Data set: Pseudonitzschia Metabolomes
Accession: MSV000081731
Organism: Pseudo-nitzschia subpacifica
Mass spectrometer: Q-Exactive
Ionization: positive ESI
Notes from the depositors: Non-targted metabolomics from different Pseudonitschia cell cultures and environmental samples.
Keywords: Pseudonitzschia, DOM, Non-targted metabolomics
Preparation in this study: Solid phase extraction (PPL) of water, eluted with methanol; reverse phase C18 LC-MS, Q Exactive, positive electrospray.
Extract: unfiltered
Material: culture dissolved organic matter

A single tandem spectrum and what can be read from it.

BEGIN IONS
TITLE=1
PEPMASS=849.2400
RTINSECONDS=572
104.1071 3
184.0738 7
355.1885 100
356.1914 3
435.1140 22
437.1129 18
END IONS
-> No confident match or formula.
